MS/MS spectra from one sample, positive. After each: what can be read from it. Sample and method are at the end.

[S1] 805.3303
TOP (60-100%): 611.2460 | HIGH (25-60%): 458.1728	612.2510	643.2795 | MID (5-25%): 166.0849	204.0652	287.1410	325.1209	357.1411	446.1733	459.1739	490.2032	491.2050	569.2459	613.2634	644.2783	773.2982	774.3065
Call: Formula C41H48N4O13, ion [M+H]+. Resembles Ep-PxB-5 (C=CC1=C(C)C(=Cc2[nH]c(C3c4[nH]c(Cc5[nH]c(C=O)c(C)c5CCOC5OC(CO)C(O)C(O)C5O)c(C)c4C(=O)C3C(=O)OC)c(CCC(=O)O)c2C)NC1=O) but not peak for peak; possibly an isomer. RT 5.0 min.
Peak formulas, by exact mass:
  643.2795 C35H39N4O8+
  458.1728 C26H24N3O5+
  446.1733 C25H24N3O5+
  325.1209 C18H17N2O4+
  287.1410 C16H19N2O3+
  204.0652 C9H8N4O2+•

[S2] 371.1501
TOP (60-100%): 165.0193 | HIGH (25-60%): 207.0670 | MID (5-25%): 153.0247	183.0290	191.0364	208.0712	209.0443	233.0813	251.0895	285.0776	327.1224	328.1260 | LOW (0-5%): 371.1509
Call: Composition C21H23O6+; not identified further. Likely class: Flavonoids. RT 6.2 min.
Peak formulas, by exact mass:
  371.1509 C21H23O6+ (precursor)
  285.0776 C16H13O5+ (C5H10O lost)
  233.0813 C13H13O4+
  209.0443 C10H9O5+
  207.0670 C11H11O4+
  183.0290 C8H7O5+
  165.0193 C8H5O4+

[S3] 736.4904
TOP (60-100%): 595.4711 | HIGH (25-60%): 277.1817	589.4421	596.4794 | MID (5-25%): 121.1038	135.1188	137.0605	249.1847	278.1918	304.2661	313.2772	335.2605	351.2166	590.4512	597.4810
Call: [M+H]+ of PE 36:6, C41H70NO8P (rule-based lipid annotation). Only the total of carbons and double bonds is known. RT 9.7 min.
Peak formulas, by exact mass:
  589.4421 C36H62O4P+
  351.2166 C20H31O5+
  335.2605 C21H35O3+
  304.2661 C20H34NO+
  278.1918 C20H24N+
  277.1817 C17H25O3+
  137.0605 C8H9O2+

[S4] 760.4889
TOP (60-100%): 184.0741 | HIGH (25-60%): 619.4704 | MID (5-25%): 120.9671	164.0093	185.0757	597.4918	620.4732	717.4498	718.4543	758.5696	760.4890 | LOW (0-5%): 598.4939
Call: Composition C41H72NNaO8P+; not identified further. Likely class: Glycerophospholipids. RT 10.3 min.
Peak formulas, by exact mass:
  760.4890 C41H72NNaO8P+ (precursor)
  717.4498 C39H67NaO8P+ (C2H5N lost)
  164.0093 C2H8NNaO4P+

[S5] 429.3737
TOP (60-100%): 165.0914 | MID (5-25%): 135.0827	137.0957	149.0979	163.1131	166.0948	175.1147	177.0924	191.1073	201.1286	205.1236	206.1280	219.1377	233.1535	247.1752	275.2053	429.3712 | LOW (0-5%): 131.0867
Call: Composition C29H49O2+; not identified further. Likely class: Prenol lipids. RT 10.6 min.
Possible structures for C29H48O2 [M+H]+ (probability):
  Cc1c(C)c2c(c(C)c1O)CCC(C)(C=CCC(C)CCCC(C)CCCC(C)C)O2: 0.26
  something else: 0.74
Peak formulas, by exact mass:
  429.3712 C29H49O2+ (precursor)
  233.1535 C15H21O2+
  205.1236 C13H17O2+
  201.1286 C14H17O+
  191.1073 C12H15O2+
  177.0924 C11H13O2+
  165.0914 C10H13O2+
  163.1131 C11H15O+
  131.0867 C10H11+

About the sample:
Source given for the study: food metagenome
Instrument: maXis
Sample: extract: ethanol; material: tomato; method: C18 reversed-phase UHPLC, maXis Impact, positive mode
Title: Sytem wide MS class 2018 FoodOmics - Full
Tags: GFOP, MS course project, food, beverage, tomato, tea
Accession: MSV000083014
